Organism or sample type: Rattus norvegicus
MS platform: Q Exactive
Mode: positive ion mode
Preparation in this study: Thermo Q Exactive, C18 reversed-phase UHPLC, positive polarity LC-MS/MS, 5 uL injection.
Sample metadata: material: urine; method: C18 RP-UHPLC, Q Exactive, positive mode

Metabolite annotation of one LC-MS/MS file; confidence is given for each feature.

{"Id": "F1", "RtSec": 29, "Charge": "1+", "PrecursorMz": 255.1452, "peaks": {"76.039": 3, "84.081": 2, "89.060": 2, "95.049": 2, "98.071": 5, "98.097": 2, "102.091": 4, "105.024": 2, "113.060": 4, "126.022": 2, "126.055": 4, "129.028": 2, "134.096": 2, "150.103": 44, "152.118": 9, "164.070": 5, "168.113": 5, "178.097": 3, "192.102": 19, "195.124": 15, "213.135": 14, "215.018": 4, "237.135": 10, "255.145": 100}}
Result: C11H19N4O3+; most likely C11H18N4O3 as [M+H]+. No structure assigned. Likely class: Carboxylic acids and derivatives.
Assigned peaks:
- 76.039: C2H6NO2+
- 84.081: C5H10N+
- 95.049: C6H7O+
- 98.071: C4H8N3+
- 98.097: C6H12N+
- 102.091: C5H12NO+
- 113.060: C6H9O2+
- 126.055: C6H8NO2+
- 134.096: C9H12N+
- 150.103: C8H12N3+
- 152.118: C8H14N3+
- 164.070: C9H10NO2+ (loss of C2H9N3O)
- 168.113: C8H14N3O+ (loss of C3H5NO2)
- 178.097: C9H12N3O+ (loss of C2H7NO2)
- 195.124: C9H15N4O+ (loss of C2H4O2)
- 213.135: C9H17N4O2+ (loss of C2H2O)
- 237.135: C11H17N4O2+ (loss of H2O)
- 255.145: C11H19N4O3+ (precursor)

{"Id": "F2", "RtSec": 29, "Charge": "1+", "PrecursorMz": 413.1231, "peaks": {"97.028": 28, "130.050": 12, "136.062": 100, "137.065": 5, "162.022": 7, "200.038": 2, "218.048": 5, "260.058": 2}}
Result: C15H21N6O6S+; most likely C15H20N6O6S as [M+H]+. No structure assigned. Likely class: 5'-deoxyribonucleosides.
Assigned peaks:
- 97.028: C5H5O2+
- 130.050: C5H8NO3+
- 136.062: C5H6N5+
- 162.022: C5H8NO3S+
- 218.048: C8H12NO4S+
Chance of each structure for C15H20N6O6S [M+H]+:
- 0.22 CC(=O)NC(CSCC1OC(n2cnc3c(N)ncnc32)C(O)C1O)C(=O)O (in silico)
- 0.78 something else

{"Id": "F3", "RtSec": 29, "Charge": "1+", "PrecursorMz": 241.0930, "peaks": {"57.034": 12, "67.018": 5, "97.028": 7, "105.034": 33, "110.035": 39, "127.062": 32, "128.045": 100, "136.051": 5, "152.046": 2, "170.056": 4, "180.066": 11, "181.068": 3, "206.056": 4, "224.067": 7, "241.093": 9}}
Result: The ion is C9H13N4O4+. Likely class: Purine nucleosides.
Assigned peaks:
- 57.034: C3H5O+
- 67.018: C4H3O+
- 97.028: C5H5O2+
- 105.034: C7H5O+
- 110.035: C4H4N3O+
- 127.062: C4H7N4O+
- 128.045: C4H6N3O2+
- 136.051: C6H6N3O+
- 170.056: C6H8N3O3+ (loss of C3H5NO)
- 206.056: C9H8N3O3+ (loss of H2O + NH3)
- 224.067: C9H10N3O4+ (loss of NH3)
- 241.093: C9H13N4O4+ (precursor)
Chance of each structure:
- 0.30 Acadesine, NC(=O)c1ncn(C2OC(CO)C(O)C2O)c1N as [M+H-H2O]+
- 0.04 C=C1OC(n2cnc(C(N)=O)c2N)C(O)C1O as [M+H]+ (in silico)
- 0.66 something else

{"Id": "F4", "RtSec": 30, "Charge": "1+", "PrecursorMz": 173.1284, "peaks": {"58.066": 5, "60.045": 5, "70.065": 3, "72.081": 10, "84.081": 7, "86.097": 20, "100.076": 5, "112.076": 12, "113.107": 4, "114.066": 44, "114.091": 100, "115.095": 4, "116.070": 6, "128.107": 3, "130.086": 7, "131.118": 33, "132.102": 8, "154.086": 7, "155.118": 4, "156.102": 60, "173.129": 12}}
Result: The ion is C8H17N2O2+.
Assigned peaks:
- 58.066: C3H8N+
- 60.045: C2H6NO+
- 72.081: C4H10N+
- 84.081: C5H10N+ (loss of C3H7NO2)
- 86.097: C5H12N+ (loss of C3H5NO2)
- 100.076: C5H10NO+ (loss of C3H7NO)
- 112.076: C6H10NO+ (loss of C2H7NO)
- 113.107: C6H13N2+ (loss of C2H4O2)
- 114.091: C6H12NO+ (loss of C2H5NO)
- 130.086: C6H12NO2+ (loss of C2H5N)
- 131.118: C6H15N2O+ (loss of C2H2O)
- 132.102: C6H14NO2+ (loss of C2H3N)
- 156.102: C8H14NO2+ (loss of NH3)
- 173.129: C8H17N2O2+ (precursor)

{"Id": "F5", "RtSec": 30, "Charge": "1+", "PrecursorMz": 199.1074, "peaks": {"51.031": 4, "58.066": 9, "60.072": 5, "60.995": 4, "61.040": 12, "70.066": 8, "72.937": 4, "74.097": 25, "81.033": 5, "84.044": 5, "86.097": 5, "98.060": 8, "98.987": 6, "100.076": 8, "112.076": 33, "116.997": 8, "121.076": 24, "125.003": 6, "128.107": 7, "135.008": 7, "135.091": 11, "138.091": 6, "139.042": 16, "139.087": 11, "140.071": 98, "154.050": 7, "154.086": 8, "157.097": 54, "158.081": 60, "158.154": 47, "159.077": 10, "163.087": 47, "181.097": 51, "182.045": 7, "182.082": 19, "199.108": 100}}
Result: The ion is C9H15N2O3+.
Assigned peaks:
- 58.066: C3H8N+
- 70.066: C4H8N+
- 74.097: C4H12N+
- 81.033: C5H5O+
- 84.044: C4H6NO+
- 86.097: C5H12N+
- 98.060: C5H8NO+
- 100.076: C5H10NO+ (loss of C4H5NO2)
- 112.076: C6H10NO+ (loss of C3H5NO2)
- 121.076: C7H9N2+ (loss of C2H6O3)
- 128.107: C7H14NO+ (loss of C2HNO2)
- 135.091: C8H11N2+ (loss of CH2O2 + H2O)
- 138.091: C8H12NO+ (loss of CH3NO2)
- 139.087: C7H11N2O+ (loss of C2H4O2)
- 140.071: C7H10NO2+ (loss of C2H5NO)
- 154.050: C7H8NO3+ (loss of C2H7N)
- 154.086: C8H12NO2+ (loss of CH3NO)
- 157.097: C7H13N2O2+ (loss of C2H2O)
- 158.081: C7H12NO3+ (loss of C2H3N)
- 159.077: C6H11N2O3+ (loss of C3H4)
- 163.087: C9H11N2O+ (loss of 2 H2O)
- 181.097: C9H13N2O2+ (loss of H2O)
- 182.082: C9H12NO3+ (loss of NH3)
- 199.108: C9H15N2O3+ (precursor)

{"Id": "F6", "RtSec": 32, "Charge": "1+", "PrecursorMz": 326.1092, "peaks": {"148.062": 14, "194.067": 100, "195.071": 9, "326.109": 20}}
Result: C12H16N5O6+; most likely C12H15N5O6 as [M+H]+. No structure assigned. Likely class: Purine nucleosides.
Assigned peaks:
- 148.062: C6H6N5+
- 194.067: C7H8N5O2+
- 326.109: C12H16N5O6+ (precursor)
Chance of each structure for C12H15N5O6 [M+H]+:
- 0.23 O=C(O)CNc1ncnc2c1ncn2C1OC(CO)C(O)C1O (in silico)
- 0.77 something else

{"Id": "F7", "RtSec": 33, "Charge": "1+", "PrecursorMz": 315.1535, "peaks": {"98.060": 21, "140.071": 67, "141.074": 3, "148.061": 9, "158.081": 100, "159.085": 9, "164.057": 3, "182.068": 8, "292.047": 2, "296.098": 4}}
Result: The ion is C14H23N2O6+.
Assigned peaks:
- 98.060: C5H8NO+
- 140.071: C7H10NO2+
- 148.061: C5H10NO4+
- 158.081: C7H12NO3+

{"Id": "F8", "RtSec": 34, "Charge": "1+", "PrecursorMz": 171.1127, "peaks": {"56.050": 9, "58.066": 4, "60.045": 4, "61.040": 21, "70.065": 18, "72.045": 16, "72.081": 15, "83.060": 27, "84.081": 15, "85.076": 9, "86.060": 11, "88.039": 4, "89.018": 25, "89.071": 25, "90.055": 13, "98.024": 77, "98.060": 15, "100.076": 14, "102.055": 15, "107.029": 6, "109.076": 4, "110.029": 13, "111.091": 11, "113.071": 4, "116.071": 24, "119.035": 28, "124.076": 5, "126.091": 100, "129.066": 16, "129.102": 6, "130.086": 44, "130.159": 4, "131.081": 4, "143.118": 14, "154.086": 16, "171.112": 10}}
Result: The ion is C8H15N2O2+.
Assigned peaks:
- 56.050: C3H6N+
- 60.045: C2H6NO+
- 70.065: C4H8N+
- 72.045: C3H6NO+ (loss of C5H9NO)
- 72.081: C4H10N+ (loss of C4H5NO2)
- 83.060: C4H7N2+ (loss of C4H8O2)
- 84.081: C5H10N+ (loss of C3H5NO2)
- 85.076: C4H9N2+ (loss of C4H6O2)
- 86.060: C4H8NO+ (loss of C4H7NO)
- 88.039: C3H6NO2+ (loss of C5H9N)
- 89.071: C3H9N2O+ (loss of C5H6O)
- 90.055: C3H8NO2+ (loss of C5H7N)
- 98.024: C4H4NO2+ (loss of C4H11N)
- 98.060: C5H8NO+ (loss of C3H7NO)
- 100.076: C5H10NO+ (loss of C3H5NO)
- 102.055: C4H8NO2+ (loss of C4H7N)
- 109.076: C6H9N2+ (loss of C2H6O2)
- 111.091: C6H11N2+ (loss of C2H4O2)
- 116.071: C5H10NO2+ (loss of C3H5N)
- 124.076: C7H10NO+ (loss of CH5NO)
- 126.091: C7H12NO+ (loss of CH3NO)
- 129.066: C5H9N2O2+ (loss of C3H6)
- 129.102: C6H13N2O+ (loss of C2H2O)
- 130.086: C6H12NO2+ (loss of C2H3N)
- 131.081: C5H11N2O2+ (loss of C3H4)
- 143.118: C7H15N2O+ (loss of CO)
- 154.086: C8H12NO2+ (loss of NH3)
- 171.112: C8H15N2O2+ (precursor)

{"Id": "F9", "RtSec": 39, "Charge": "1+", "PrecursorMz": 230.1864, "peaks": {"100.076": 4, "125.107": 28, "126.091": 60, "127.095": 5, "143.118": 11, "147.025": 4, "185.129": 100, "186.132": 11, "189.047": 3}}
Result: The ion is C11H24N3O2+. Likely class: Carboxylic acids and derivatives.
Assigned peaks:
- 125.107: C7H13N2+
- 126.091: C7H12NO+
- 143.118: C7H15N2O+ (loss of C4H9NO)
- 185.129: C9H17N2O2+ (loss of C2H7N)

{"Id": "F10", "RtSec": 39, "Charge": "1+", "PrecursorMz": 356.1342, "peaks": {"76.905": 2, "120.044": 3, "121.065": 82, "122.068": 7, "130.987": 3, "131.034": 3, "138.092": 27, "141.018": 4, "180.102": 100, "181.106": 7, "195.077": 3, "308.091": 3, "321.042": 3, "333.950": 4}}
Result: C16H22NO8+; most likely C16H21NO8 as [M+H]+. No structure assigned. Likely class: Organooxygen compounds.
Assigned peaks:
- 121.065: C8H9O+
- 138.092: C8H12NO+
- 141.018: C6H5O4+
- 180.102: C10H14NO2+
Chance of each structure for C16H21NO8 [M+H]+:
- 0.21 CC(=O)NCCc1ccc(OC2OC(C(=O)O)C(O)C(O)C2O)cc1 (in silico)
- 0.79 something else

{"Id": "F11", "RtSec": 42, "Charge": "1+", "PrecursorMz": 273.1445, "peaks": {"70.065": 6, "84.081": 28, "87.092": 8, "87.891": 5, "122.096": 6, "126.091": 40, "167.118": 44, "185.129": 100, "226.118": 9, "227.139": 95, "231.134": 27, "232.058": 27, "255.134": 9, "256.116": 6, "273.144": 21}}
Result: C12H21N2O5+; most likely C12H20N2O5 as [M+H]+. No structure assigned. Likely class: Carboxylic acids and derivatives.
Assigned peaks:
- 70.065: C4H8N+
- 84.081: C5H10N+
- 87.092: C4H11N2+
- 122.096: C8H12N+
- 126.091: C7H12NO+
- 167.118: C9H15N2O+
- 185.129: C9H17N2O2+ (loss of C3H4O3)
- 227.139: C11H19N2O3+ (loss of CH2O2)
- 231.134: C10H19N2O4+ (loss of C2H2O)
- 255.134: C12H19N2O4+ (loss of H2O)
- 273.144: C12H21N2O5+ (precursor)
Chance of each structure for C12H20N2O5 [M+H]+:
- 0.50 2-acetamido-6-(4-hydroxy-2-oxopyrrolidin-1-yl)hexanoic acid, CC(=O)NC(CCCCN1CC(O)CC1=O)C(=O)O
- 0.50 something else

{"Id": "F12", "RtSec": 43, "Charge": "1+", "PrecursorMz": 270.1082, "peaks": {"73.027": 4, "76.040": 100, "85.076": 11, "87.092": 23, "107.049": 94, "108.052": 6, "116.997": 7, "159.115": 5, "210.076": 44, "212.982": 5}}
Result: C11H16N3O5+ fits the precursor and fragments; [M+H]+ of C11H15N3O5. Structure not assigned.
Assigned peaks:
- 76.040: C2H6NO2+
- 85.076: C4H9N2+
- 87.092: C4H11N2+
- 107.049: C7H7O+
- 210.076: C10H12NO4+ (loss of CH4N2O)

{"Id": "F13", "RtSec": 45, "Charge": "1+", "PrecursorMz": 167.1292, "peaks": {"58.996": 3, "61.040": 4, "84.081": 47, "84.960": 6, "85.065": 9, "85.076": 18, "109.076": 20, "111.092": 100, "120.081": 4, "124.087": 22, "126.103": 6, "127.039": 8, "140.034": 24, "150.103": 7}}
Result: The ion is C8H15N4+.
Assigned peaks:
- 84.081: C5H10N+ (loss of C3H5N3)
- 85.076: C4H9N2+ (loss of C4H6N2)
- 109.076: C6H9N2+ (loss of C2H6N2)
- 111.092: C6H11N2+ (loss of C2H4N2)
- 124.087: C6H10N3+ (loss of C2H5N)
- 126.103: C6H12N3+ (loss of C2H3N)
- 150.103: C8H12N3+ (loss of NH3)

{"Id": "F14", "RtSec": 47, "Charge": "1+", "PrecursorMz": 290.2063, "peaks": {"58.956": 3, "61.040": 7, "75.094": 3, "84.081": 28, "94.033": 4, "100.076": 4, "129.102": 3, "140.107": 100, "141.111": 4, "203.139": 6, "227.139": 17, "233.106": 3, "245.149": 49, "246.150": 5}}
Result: Ion formula probably C13H28N3O4+.
Assigned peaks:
- 84.081: C5H10N+
- 140.107: C8H14NO+
- 203.139: C9H19N2O3+ (loss of C4H9NO)
- 227.139: C11H19N2O3+ (loss of C2H9NO)
- 245.149: C11H21N2O4+ (loss of C2H7N)

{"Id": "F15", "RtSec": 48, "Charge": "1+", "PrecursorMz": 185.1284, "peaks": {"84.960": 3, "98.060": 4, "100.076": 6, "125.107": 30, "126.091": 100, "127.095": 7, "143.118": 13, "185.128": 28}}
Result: The ion is C9H17N2O2+. Likely class: Pyrrolidines.
Assigned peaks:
- 98.060: C5H8NO+ (loss of C4H9NO)
- 100.076: C5H10NO+ (loss of C4H7NO)
- 125.107: C7H13N2+ (loss of C2H4O2)
- 126.091: C7H12NO+ (loss of C2H5NO)
- 143.118: C7H15N2O+ (loss of C2H2O)
- 185.128: C9H17N2O2+ (precursor)

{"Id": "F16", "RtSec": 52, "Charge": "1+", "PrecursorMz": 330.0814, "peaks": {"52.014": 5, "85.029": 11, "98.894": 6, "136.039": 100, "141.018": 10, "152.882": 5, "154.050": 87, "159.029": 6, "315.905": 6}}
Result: C13H16NO9+; most likely C13H15NO9 as [M+H]+. No structure assigned. Likely class: Organooxygen compounds.
Assigned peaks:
- 85.029: C4H5O2+
- 136.039: C7H6NO2+
- 141.018: C6H5O4+
- 154.050: C7H8NO3+
- 159.029: C6H7O5+

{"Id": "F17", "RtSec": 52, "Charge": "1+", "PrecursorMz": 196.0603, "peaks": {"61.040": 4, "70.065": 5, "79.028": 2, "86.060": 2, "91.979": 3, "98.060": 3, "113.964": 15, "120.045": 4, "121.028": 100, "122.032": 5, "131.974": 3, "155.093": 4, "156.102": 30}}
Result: The ion is C9H10NO4+.
Assigned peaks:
- 120.045: C7H6NO+ (loss of C2H4O3)
- 121.028: C7H5O2+ (loss of C2H5NO2)

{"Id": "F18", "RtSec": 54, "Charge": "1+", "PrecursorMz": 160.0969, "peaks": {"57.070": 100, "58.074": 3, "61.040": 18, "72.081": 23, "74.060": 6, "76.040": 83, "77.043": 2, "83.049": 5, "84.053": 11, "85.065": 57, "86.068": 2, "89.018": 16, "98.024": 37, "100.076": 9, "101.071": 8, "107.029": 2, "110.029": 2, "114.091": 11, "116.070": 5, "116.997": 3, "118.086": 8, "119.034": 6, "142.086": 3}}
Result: The ion is C7H14NO3+. Likely class: Carboxylic acids and derivatives.
Assigned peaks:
- 57.070: C4H9+
- 72.081: C4H10N+ (loss of C3H4O3)
- 74.060: C3H8NO+ (loss of C4H6O2)
- 76.040: C2H6NO2+ (loss of C5H8O)
- 83.049: C5H7O+ (loss of C2H7NO2)
- 85.065: C5H9O+ (loss of C2H5NO2)
- 98.024: C4H4NO2+ (loss of C3H10O)
- 100.076: C5H10NO+ (loss of C2H4O2)
- 114.091: C6H12NO+ (loss of CH2O2)
- 116.070: C5H10NO2+ (loss of C2H4O)
- 118.086: C5H12NO2+ (loss of C2H2O)
